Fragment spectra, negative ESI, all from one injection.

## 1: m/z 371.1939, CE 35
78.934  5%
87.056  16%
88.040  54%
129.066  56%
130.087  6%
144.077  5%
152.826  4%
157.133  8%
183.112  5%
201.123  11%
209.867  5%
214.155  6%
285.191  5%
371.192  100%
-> Peaks explained: 129.066 C5H9N2O2-, 88.040 C3H6NO2-. C16H27N4O6-; most likely C16H28N4O6 as [M-H]-. No structure assigned. Class: Polypeptides. (p = 0.97). Retention 431 s.

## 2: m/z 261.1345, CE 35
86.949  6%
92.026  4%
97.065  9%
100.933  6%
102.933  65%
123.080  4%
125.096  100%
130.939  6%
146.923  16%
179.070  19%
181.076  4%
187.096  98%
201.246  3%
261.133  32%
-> Ion formula C12H21O6-; adduct and structure open. Class: Hydroxy acids and derivatives. (p = 1.00). Retention 497 s.

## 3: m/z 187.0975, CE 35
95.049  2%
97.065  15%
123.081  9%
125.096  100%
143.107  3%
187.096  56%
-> Ion formula C9H15O4-; adduct and structure open. Class: Fatty Acyls. (p = 1.00). Retention 509 s.

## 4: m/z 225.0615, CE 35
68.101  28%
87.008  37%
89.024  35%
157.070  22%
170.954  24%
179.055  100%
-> Ion formula C7H13O8-; adduct and structure open. (p = 0.99). Retention 432 s.

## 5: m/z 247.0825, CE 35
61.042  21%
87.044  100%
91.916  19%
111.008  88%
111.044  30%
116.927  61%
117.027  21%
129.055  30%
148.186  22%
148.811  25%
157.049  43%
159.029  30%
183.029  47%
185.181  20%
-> C10H15O7-; most likely C10H16O7 as [M-H]-. No structure assigned. Class: Carboxylic acids and derivatives. (p = 0.95). Retention 480 s.
Ranked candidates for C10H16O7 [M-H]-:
  CCOC(=O)CC(O)(CC(=O)OCC)C(=O)O: 0.49
  5-ethoxy-3-ethoxycarbonyl-3-hydroxy-5-oxopentanoic acid, CCOC(=O)CC(O)(CC(=O)O)C(=O)OCC: 0.19
  none of these: 0.32

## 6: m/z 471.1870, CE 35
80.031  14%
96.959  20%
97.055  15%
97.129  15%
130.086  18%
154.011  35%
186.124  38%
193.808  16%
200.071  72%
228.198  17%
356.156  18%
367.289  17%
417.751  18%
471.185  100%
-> C21H28N4NaO7-; most likely C21H30N4O7 as [M+Na-2H]-. No structure assigned. Class: Polypeptides. Another ion of the same compound would help confirm this. (p = 0.93). Retention 478 s.

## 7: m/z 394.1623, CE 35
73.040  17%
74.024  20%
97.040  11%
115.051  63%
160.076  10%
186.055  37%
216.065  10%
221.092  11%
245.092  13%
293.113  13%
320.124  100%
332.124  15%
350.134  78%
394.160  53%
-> Ion formula C18H24N3O7-; adduct and structure open. (p = 1.00). Retention 434 s.

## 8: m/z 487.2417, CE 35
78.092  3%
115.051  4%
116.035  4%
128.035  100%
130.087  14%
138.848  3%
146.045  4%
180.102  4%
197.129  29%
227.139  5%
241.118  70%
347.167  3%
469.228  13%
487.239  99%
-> Fragment formulas: 241.118 C11H17N2O4-, 128.035 C5H6NO3-. C21H35N4O9-; most likely C21H36N4O9 as [M-H]-. No structure assigned. Class: Carboxylic acids and derivatives. (p = 0.95). Retention 500 s.

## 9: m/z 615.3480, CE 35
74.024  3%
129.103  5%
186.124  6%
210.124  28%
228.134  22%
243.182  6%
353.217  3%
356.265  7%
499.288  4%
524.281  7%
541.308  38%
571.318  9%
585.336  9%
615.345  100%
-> Ion formula C26H47N8O9-; adduct and structure open. Class: Carboxylic acids and derivatives. (p = 0.98). Retention 431 s.

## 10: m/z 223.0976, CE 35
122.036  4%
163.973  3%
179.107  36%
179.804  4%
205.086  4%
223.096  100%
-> Fragment formulas: 205.086 C12H13O3-, 179.107 C11H15O2-. C12H15O4-; most likely C12H16O4 as [M-H]-. No structure assigned. (p = 0.99). Retention 541 s.
Ranked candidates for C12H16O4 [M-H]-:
  Olivetolcarboxylic acid, CCCCCc1cc(O)cc(O)c1C(=O)O: 0.30
  2,3-dihydroxy-6-pentylbenzoic acid, CCCCCc1ccc(O)c(O)c1C(=O)O: 0.05
  none of these: 0.65

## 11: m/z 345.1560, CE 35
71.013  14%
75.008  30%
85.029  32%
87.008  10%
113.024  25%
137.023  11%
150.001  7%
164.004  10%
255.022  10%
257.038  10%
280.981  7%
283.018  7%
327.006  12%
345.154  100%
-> Assigned ions: 137.023 C7H5O3-, 113.024 C5H5O3-, 87.008 C3H3O3-, 85.029 C4H5O2-, 75.008 C2H3O3-, 71.013 C3H3O2-. C16H25O8-; most likely C16H26O8 as [M-H]-. No structure assigned. (p = 0.93). Retention 473 s.

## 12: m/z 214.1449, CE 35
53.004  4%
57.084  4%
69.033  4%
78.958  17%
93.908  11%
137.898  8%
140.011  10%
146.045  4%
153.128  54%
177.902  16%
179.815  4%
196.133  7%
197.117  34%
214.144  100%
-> C11H20NO3-; most likely C11H21NO3 as [M-H]-. No structure assigned. (p = 0.96). Retention 522 s.
Ranked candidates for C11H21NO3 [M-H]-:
  11-amino-11-oxoundecanoic acid, NC(=O)CCCCCCCCCC(=O)O (in silico): 0.17
  none of these: 0.83

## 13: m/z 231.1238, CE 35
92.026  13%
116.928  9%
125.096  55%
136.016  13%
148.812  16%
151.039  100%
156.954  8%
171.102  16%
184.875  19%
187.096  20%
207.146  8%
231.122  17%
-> Peaks explained: 187.096 C9H15O4-, 151.039 C8H7O3-, 125.096 C8H13O-. Ion formula C11H19O5-; adduct and structure open. (p = 0.92). Retention 508 s.

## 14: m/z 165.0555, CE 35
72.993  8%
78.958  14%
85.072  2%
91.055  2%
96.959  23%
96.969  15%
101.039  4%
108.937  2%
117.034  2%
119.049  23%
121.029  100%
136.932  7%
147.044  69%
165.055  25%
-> Ion formula C9H9O3-; adduct and structure open. Class: Phenylpropanoic acids. (p = 1.00). Retention 465 s.

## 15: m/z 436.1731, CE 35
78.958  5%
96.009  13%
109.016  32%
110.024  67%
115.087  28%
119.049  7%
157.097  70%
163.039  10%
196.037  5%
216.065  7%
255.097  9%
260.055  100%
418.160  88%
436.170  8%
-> C20H26N3O8-; most likely C20H27N3O8 as [M-H]-. No structure assigned. Class: Polypeptides. (p = 1.00). Retention 459 s.
Ranked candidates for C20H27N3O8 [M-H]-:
  CC(=O)NC(C(=O)NC(CC(=O)O)C(=O)NC(Cc1ccc(O)cc1)C(=O)O)C(C)C (in silico): 0.22
  none of these: 0.78

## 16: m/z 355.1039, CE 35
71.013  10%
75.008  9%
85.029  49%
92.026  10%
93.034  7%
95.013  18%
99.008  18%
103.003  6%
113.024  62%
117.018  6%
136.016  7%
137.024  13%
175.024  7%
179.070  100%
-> C16H19O9-; most likely C16H20O9 as [M-H]-. No structure assigned. (p = 0.99). Retention 525 s.
Ranked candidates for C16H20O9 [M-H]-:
  CCCOC(=O)c1ccc(OC2OC(C(=O)O)C(O)C(O)C2O)cc1 (in silico): 0.15
  CC(C)OC(=O)c1ccc(OC2OC(C(=O)O)C(O)C(O)C2O)cc1 (in silico): 0.03
  none of these: 0.82

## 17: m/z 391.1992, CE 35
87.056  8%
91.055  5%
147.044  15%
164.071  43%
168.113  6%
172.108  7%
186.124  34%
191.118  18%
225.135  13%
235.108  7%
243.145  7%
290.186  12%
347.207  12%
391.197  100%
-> C19H27N4O5-; most likely C19H28N4O5 as [M-H]-. No structure assigned. (p = 0.99). Retention 450 s.
Ranked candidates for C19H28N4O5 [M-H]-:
  CC(NC(=O)C(NC(=O)CN)C(C)C)C(=O)NC(Cc1ccccc1)C(=O)O (in silico): 0.17
  none of these: 0.83

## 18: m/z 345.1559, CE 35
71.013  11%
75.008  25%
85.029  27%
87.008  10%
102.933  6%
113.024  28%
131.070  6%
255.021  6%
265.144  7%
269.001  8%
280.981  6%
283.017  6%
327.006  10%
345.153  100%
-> C16H25O8-; most likely C16H26O8 as [M-H]-. No structure assigned. (p = 0.93). Retention 541 s.

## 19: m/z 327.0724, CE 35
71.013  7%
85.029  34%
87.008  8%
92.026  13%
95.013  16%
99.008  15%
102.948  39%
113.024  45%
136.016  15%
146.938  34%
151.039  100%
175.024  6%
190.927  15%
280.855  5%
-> Main product ions: 151.039 C8H7O3-, 113.024 C5H5O3-, 99.008 C4H3O3-, 95.013 C5H3O2-, 87.008 C3H3O3-, 85.029 C4H5O2-. C14H15O9-; most likely C14H16O9 as [M-H]-. No structure assigned. Class: Organooxygen compounds. (p = 1.00). Retention 432 s.
Ranked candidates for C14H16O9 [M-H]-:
  COC(=O)c1ccc(OC2OC(C(=O)O)C(O)C(O)C2O)cc1 (in silico): 0.15
  COC(=O)c1cccc(OC2OC(C(=O)O)C(O)C(O)C2O)c1 (in silico): 0.05
  none of these: 0.80

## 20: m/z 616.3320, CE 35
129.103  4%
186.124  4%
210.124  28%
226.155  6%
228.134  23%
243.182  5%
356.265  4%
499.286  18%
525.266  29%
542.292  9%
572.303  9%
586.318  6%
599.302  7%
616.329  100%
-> Ion formula C26H46N7O10-; adduct and structure open. Class: Carboxylic acids and derivatives. (p = 0.99). Retention 466 s.

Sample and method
Organism or sample type: Homo sapiens
Acquired on: Thermo Fusion Tribrid Orbitrap
Preparation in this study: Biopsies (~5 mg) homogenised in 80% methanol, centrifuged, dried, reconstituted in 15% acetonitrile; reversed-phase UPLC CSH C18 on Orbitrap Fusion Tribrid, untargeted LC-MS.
Treatment: none (non-IBD control)
Clinical group: non-IBD control
Material: colon biopsy
This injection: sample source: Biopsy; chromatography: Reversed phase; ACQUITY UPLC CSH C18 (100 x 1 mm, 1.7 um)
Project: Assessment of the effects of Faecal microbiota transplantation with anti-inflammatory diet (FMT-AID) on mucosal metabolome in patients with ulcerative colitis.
